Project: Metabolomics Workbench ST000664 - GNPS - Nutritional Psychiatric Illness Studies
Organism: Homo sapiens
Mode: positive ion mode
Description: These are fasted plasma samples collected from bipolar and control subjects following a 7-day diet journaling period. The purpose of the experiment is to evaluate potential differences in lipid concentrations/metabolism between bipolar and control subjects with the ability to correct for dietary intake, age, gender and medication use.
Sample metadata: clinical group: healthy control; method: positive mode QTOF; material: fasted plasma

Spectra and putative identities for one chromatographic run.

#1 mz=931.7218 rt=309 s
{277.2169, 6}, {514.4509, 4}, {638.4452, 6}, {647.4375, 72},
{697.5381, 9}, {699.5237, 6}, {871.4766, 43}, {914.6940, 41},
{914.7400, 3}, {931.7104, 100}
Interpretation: No confident match or formula.

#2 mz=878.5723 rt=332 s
{601.5185, 100} "C39H69O4+", {861.5489, 14} "C45H82O13P+ (NH3 lost)"
Interpretation: Fragments are those of a phosphatidylinositol. Mass fits PI 36:3, C45H81O13P, as [M+NH4]+.

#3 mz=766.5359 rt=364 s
{146.9817, 2} "C2H5NaO4P+", {184.0739, 3}, {561.4873, 3}, {583.4671, 15},
{623.5023, 1}, {624.5104, 1}, {625.5042, 10}, {707.4626, 15} "C38H69NaO8P+ (C3H9N lost)",
{708.5455, 2}, {766.5365, 100} "C41H78NNaO8P+ (precursor)"
Interpretation: Ion C41H78NNaO8P+, likely [M+Na]+ of C41H78NO8P; structure open. Confidence 0.97.

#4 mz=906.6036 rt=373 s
{629.5487, 100} "C41H73O4+", {806.5690, 6}, {807.5690, 43}, {889.5812, 14} "C47H86O13P+ (NH3 lost)"
Interpretation: Fragments are those of a phosphatidylinositol. Mass fits PI 38:3, C47H85O13P, as [M+NH4]+.

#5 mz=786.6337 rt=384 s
{125.0000, 6} "C2H6O4P+", {184.0734, 100} "C5H15NO4P+", {185.0762, 54}, {186.0778, 28},
{784.0682, 15}
Interpretation: Precursor ion composition C45H89NO7P+; no structure assigned.

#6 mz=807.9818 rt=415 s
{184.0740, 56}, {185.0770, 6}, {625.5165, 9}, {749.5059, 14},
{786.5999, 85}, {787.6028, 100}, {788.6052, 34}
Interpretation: Unassigned.

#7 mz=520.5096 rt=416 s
{236.2308, 7}, {236.2546, 3}, {252.2699, 9} "C17H34N+", {256.2599, 5},
{264.2679, 82} "C18H34N+", {282.2772, 15}, {490.4988, 7} "C33H64NO+ (CH2O lost)", {502.5035, 16},
{520.5049, 100} "C34H66NO2+ (precursor)"
Interpretation: Composition C34H66NO2+; not identified further. Confidence 1.00.

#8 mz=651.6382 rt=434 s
{264.2693, 37} "C18H34N+", {282.2820, 6} "C18H36NO+", {504.5105, 5}, {516.5121, 7},
{534.5255, 100} "C35H68NO2+", {552.5377, 37} "C35H70NO3+ (C6H13N lost)", {651.6437, 16} "C41H83N2O3+ (precursor)"
Interpretation: Lipid Cer 41:2;O2 (C41H79NO3, [M+NH4]+); chains and positions are not fixed. Confidence 0.91.

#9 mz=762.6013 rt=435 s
{125.0012, 2} "C2H6O4P+", {184.0745, 39} "C5H15NO4P+", {760.1572, 4}, {762.5976, 100} "C42H85NO8P+ (precursor)"
Interpretation: Level 3: PC 34:0 | C42H84NO8P | [M+H]+. Sum composition; the individual chains are not resolved.

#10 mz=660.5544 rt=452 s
{271.2415, 5} "C20H31+", {289.2498, 5}, {337.2753, 34} "C21H37O3+", {339.2935, 11},
{363.2893, 36} "C23H39O3+", {365.3075, 4} "C23H41O3+", {625.5182, 35} "C41H69O4+ (H2O + NH3 lost)", {641.4935, 4},
{643.5272, 62} "C41H71O5+ (NH3 lost)", {660.5567, 100} "C41H74NO5+ (precursor)"
Interpretation: Head-group and chain ions give diacylglycerol: DG 18:2_20:3, C41H70O5, [M+NH4]+.

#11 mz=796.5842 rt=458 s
{184.0738, 45} "C5H15NO4P+", {369.3372, 8} "C23H45O3+", {613.5694, 12} "C38H78O3P+", {655.5635, 100} "C43H75O4+",
{737.5585, 31}
Interpretation: Composition C45H83NO8P+; not identified further. Confidence 0.99.

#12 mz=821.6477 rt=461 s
{638.5838, 13}, {761.4211, 2}, {762.5753, 24} "C43H82NNaO6P+ (C3H9N lost)", {763.6075, 3},
{821.6487, 100} "C46H91N2NaO6P+ (precursor)"
Interpretation: Ion C46H91N2NaO6P+, likely [M+Na]+ of C46H91N2O6P; structure open. Confidence 0.99.

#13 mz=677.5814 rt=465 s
{59.0623, 27}, {109.1002, 4} "C8H13+", {123.1166, 5} "C9H15+", {265.2547, 3} "C18H33O+",
{337.2753, 24} "C21H37O3+", {339.2909, 41} "C21H39O3+", {373.3633, 8}, {579.5316, 74} "C37H71O4+ (C4H6N2O lost)",
{601.4998, 7}, {677.5876, 100} "C41H77N2O5+ (precursor)"
Interpretation: Composition C41H77N2O5+; not identified further. This ion alone may not settle the call. Confidence 0.90.

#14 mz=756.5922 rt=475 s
{335.3296, 2} "C23H43O+", {337.2735, 43} "C21H37O3+", {420.3228, 25} "C22H47NO4P+", {460.2804, 2} "C23H43NO6P+",
{615.5679, 15}, {738.5728, 2}, {756.5912, 100} "C43H83NO7P+ (precursor)"
Interpretation: Ion C43H83NO7P+, likely [M+H]+ of C43H82NO7P; structure open. Confidence 0.99.

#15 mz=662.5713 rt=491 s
{203.1795, 8} "C15H23+", {269.2267, 13} "C20H29+", {287.2357, 20} "C20H31O+", {341.3058, 100} "C21H41O3+",
{361.2787, 17}, {627.5338, 46} "C41H71O4+ (H2O + NH3 lost)", {645.5444, 49} "C41H73O5+ (NH3 lost)", {662.5726, 98} "C41H76NO5+ (precursor)"
Interpretation: Tentative composition C41H76NO5+.

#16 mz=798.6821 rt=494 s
{264.2691, 19} "C18H34N+", {600.6064, 14} "C41H78NO+", {618.6179, 47} "C41H80NO2+", {636.6265, 7} "C41H82NO3+",
{780.6716, 100} "C47H90NO7+ (H2O lost)", {798.6753, 55} "C47H92NO8+ (precursor)"
Interpretation: Ion C47H92NO8+; neutral C47H91NO8, RDBE 3; structure open.

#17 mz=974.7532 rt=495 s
{264.2682, 9} "C18H34N+", {632.6345, 34} "C42H82NO2+", {650.6389, 5}, {780.5430, 9} "C40H78NO13+",
{914.6716, 100}, {956.7380, 42} "C54H102NO12+ (H2O lost)"
Interpretation: Ion C54H104NO13+, likely [M+H]+ of C54H103NO13; structure open. Likely class: Sphingolipids. Confidence 0.97.

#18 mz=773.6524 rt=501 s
{184.0736, 7} "C5H15NO4P+", {264.2688, 5} "C18H34N+", {614.6221, 26} "C42H80NO+", {632.6314, 89} "C42H82NO2+",
{712.6012, 4} "C42H83NO5P+ (C2H7NO lost)", {755.6411, 12} "C44H88N2O5P+ (H2O lost)", {773.6494, 100} "C44H90N2O6P+ (precursor)"
Interpretation: Composition C44H90N2O6P+; not identified further. Likely class: Organic phosphoric acids and derivatives. Confidence 1.00.

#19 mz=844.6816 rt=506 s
{184.0733, 15} "C5H15NO4P+", {664.6586, 3}, {682.6678, 6}, {778.6068, 2} "C46H85NO6P+ (C2H10O2 lost)",
{786.5977, 14} "C44H85NO8P+ (C4H10 lost)", {792.6188, 2}, {826.7036, 2}, {837.6816, 7},
{838.6831, 1}, {844.6807, 100} "C48H95NO8P+ (precursor)"
Interpretation: [M+H]+ of PC 40:1, C48H94NO8P (rule-based lipid annotation). Only the total of carbons and double bonds is known.

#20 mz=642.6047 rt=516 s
{313.2733, 22} "C19H37O3+", {369.3331, 28}, {383.3155, 5}, {397.3334, 4},
{537.4848, 6}, {607.5632, 100} "C39H75O4+ (H2O + NH3 lost)"
Interpretation: diacylglycerol; DG 16:0_20:0; C39H76O5; [M+NH4]+.

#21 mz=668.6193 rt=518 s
{339.2874, 69} "C21H39O3+", {369.3368, 62} "C23H45O3+", {633.5803, 100} "C41H77O4+ (H2O + NH3 lost)", {650.6448, 15},
{651.5717, 4}, {651.5987, 6} "C41H79O5+ (NH3 lost)"
Interpretation: [M+NH4]+ of DG 18:1_20:0, C41H78O5 (rule-based lipid annotation). Double-bond positions are not determined.

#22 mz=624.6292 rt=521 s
{266.2843, 6} "C18H36N+", {284.2957, 12} "C18H38NO+", {340.3575, 8} "C22H46NO+", {588.6083, 6} "C40H78NO+ (2 H2O lost)",
{606.6180, 100} "C40H80NO2+ (H2O lost)", {624.6281, 92} "C40H82NO3+ (precursor)"
Interpretation: [M+H]+ of Cer 40:0;O2, C40H81NO3; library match, given at the level the spectrum supports.

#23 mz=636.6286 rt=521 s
{264.2693, 27} "C18H34N+", {278.2852, 25} "C19H36N+", {600.6044, 11} "C41H78NO+ (2 H2O lost)", {618.6174, 100} "C41H80NO2+ (H2O lost)",
{636.6269, 26} "C41H82NO3+ (precursor)"
Interpretation: Ion C41H82NO3+, likely [M+H]+ of C41H81NO3; structure open. Confidence 0.99.

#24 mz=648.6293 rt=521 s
{262.2540, 45} "C18H32N+", {264.2680, 5} "C18H34N+", {280.2641, 8} "C18H34NO+", {612.6055, 13} "C42H78NO+ (2 H2O lost)",
{630.6194, 100} "C42H80NO2+ (H2O lost)", {648.6248, 42} "C42H82NO3+ (precursor)"
Interpretation: Ion C42H82NO3+, likely [M+H]+ of C42H81NO3; structure open. Likely class: Sphingolipids. Confidence 0.99.

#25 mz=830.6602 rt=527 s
{116.9680, 6}, {184.0735, 66} "C5H15NO4P+", {195.0368, 100}, {618.6152, 5}
Interpretation: PC 39:1, C47H92NO8P, [M+H]+; phosphatidylcholine by its class-specific fragments. Sum composition; the individual chains are not resolved.

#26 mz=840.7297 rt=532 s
{264.2687, 22} "C18H34N+", {628.9863, 8}, {642.6531, 13} "C44H84NO+", {660.6653, 53} "C44H86NO2+",
{699.6592, 12}, {782.5694, 5}, {782.5963, 5}, {822.7152, 100} "C50H96NO7+ (H2O lost)"
Interpretation: Ion C50H98NO8+, likely [M+H]+ of C50H97NO8; structure open. Confidence 0.94.

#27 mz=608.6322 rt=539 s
{268.2990, 30} "C18H38N+", {286.3103, 4} "C18H40NO+", {340.3584, 9} "C22H46NO+", {590.6243, 31} "C40H80NO+ (H2O lost)",
{608.6322, 100} "C40H82NO2+ (precursor)"
Interpretation: Ion C40H82NO2+, likely [M+H]+ of C40H81NO2; structure open. Confidence 1.00.
Chance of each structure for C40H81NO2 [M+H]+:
  N-[(2S,3R)-3-hydroxyoctadecan-2-yl]docosanamide, CCCCCCCCCCCCCCCCCCCCCC(=O)NC(C)C(O)CCCCCCCCCCCCCCC, p=30%
  CCCCCCCCCCCCCCCCCCCCCC(=O)NC(CO)CCCCCCCCCCCCCCCC (in silico), p=5%
  none of these, p=65%

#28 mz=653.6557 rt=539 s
{264.2685, 13} "C18H34N+", {265.2709, 19}, {266.2750, 12}, {617.6311, 8} "C41H81N2O+ (2 H2O lost)",
{633.6274, 5}, {635.6418, 100} "C41H83N2O2+ (H2O lost)", {653.6573, 26} "C41H85N2O3+ (precursor)"
Interpretation: Ion C41H85N2O3+; neutral C41H84N2O3, RDBE 1; structure open.

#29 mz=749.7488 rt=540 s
{264.2686, 23} "C18H34N+", {614.6219, 10}, {632.6302, 100} "C42H82NO2+", {650.6428, 30} "C42H84NO3+ (C6H13N lost)",
{749.7426, 22} "C48H97N2O3+ (precursor)"
Interpretation: Lipid Cer 48:2;O2 (C48H93NO3, [M+NH4]+); chains and positions are not fixed. Confidence 0.91.

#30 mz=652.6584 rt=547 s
{266.2847, 6} "C18H36N+", {284.2955, 12} "C18H38NO+", {368.3891, 10} "C24H50NO+", {616.6376, 6} "C42H82NO+ (2 H2O lost)",
{634.6490, 100} "C42H84NO2+ (H2O lost)", {652.6586, 83} "C42H86NO3+ (precursor)"
Interpretation: [M+H]+ of Cer 42:0;O2, C42H85NO3; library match, given at the level the spectrum supports.

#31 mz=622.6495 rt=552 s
{268.3001, 22} "C18H38N+", {286.3110, 4} "C18H40NO+", {321.2809, 4}, {325.3070, 4},
{354.3722, 8} "C23H48NO+", {371.0536, 3}, {604.6356, 27} "C41H82NO+ (H2O lost)", {605.5870, 1},
{622.6488, 100} "C41H84NO2+ (precursor)"
Interpretation: Ion C41H84NO2+, likely [M+H]+ of C41H83NO2; structure open. Confidence 0.97.
Chance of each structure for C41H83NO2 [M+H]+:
  CCCCCCCCCCCCCCCCCCCCCCC(=O)NC(C)C(O)CCCCCCCCCCCCCCC (in silico), p=18%
  none of these, p=82%

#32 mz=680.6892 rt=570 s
{277.2158, 10}, {295.2250, 29}, {369.3514, 100} "C27H45+", {495.2664, 6},
{551.3275, 7}, {607.3858, 9}, {662.6774, 18} "C44H88NO2+ (H2O lost)", {663.4496, 28},
{663.5668, 46}
Interpretation: Ion C44H90NO3+, likely [M+H]+ of C44H89NO3; structure open. Likely class: Sphingolipids. Confidence 0.98.

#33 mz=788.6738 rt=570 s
{489.3915, 13} "C31H53O4+", {491.4073, 20} "C31H55O4+", {493.4238, 16} "C31H57O4+", {517.4262, 5} "C33H57O4+",
{571.4709, 7} "C37H63O4+", {573.4887, 4} "C37H65O4+", {599.4999, 12} "C39H67O4+", {601.5150, 14},
{771.6429, 10}, {788.6706, 100} "C49H90NO6+ (precursor)"
Interpretation: Composition C49H90NO6+; not identified further. Confidence 1.00.

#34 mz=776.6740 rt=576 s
{479.4089, 9} "C30H55O4+", {481.4212, 9}, {503.4065, 5} "C32H55O4+", {505.4244, 4} "C32H57O4+",
{517.4282, 4} "C33H57O4+", {519.4411, 19} "C33H59O4+", {559.4705, 8} "C36H63O4+", {575.5096, 6},
{758.7300, 11}, {776.6663, 100}
Interpretation: The ion is best explained as C48H90NO6+.

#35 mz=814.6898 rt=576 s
{493.4243, 8} "C31H57O4+", {517.4255, 15} "C33H57O4+", {519.4400, 19} "C33H59O4+", {521.4512, 9},
{573.4875, 4} "C37H65O4+", {597.4864, 15} "C39H65O4+", {599.4998, 7} "C39H67O4+", {601.5236, 4} "C39H69O4+",
{797.6598, 15}, {814.6899, 100} "C51H92NO6+ (precursor)"
Interpretation: Composition C51H92NO6+; not identified further. Likely class: Glycerolipids. Confidence 0.97.

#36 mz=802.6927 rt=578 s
{505.4237, 12} "C32H57O4+", {507.4381, 8} "C32H59O4+", {522.5226, 14} "C34H68NO2+", {585.4910, 5} "C38H65O4+",
{599.4982, 4}, {601.5234, 4} "C39H69O4+", {769.6310, 4}, {784.7573, 8},
{785.6555, 7}, {802.6865, 100} "C50H92NO6+ (precursor)"
Interpretation: Composition C50H92NO6+; not identified further. Confidence 0.99.

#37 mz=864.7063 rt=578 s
{519.4409, 4} "C33H59O4+", {543.4395, 12} "C35H59O4+", {549.4879, 4} "C35H65O4+", {565.4777, 15},
{577.5165, 10} "C37H69O4+", {591.4963, 15} "C37H67O5+", {597.4821, 3}, {599.5001, 3} "C39H67O4+",
{847.7049, 10}, {864.7153, 100} "C55H94NO6+ (precursor)"
Interpretation: Composition C55H94NO6+; not identified further. Confidence 0.99.

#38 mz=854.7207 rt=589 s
{337.2733, 3} "C21H37O3+", {557.4554, 9} "C36H61O4+", {559.4688, 14} "C36H63O4+", {561.4871, 7} "C36H65O4+",
{595.4684, 6} "C39H63O4+", {597.4846, 18} "C39H65O4+", {599.4998, 9} "C39H67O4+", {836.7781, 4},
{837.6914, 10} "C54H93O6+ (NH3 lost)", {854.7180, 100} "C54H96NO6+ (precursor)"
Interpretation: [M+NH4]+ of TG 51:6, C54H92O6 (rule-based lipid annotation).
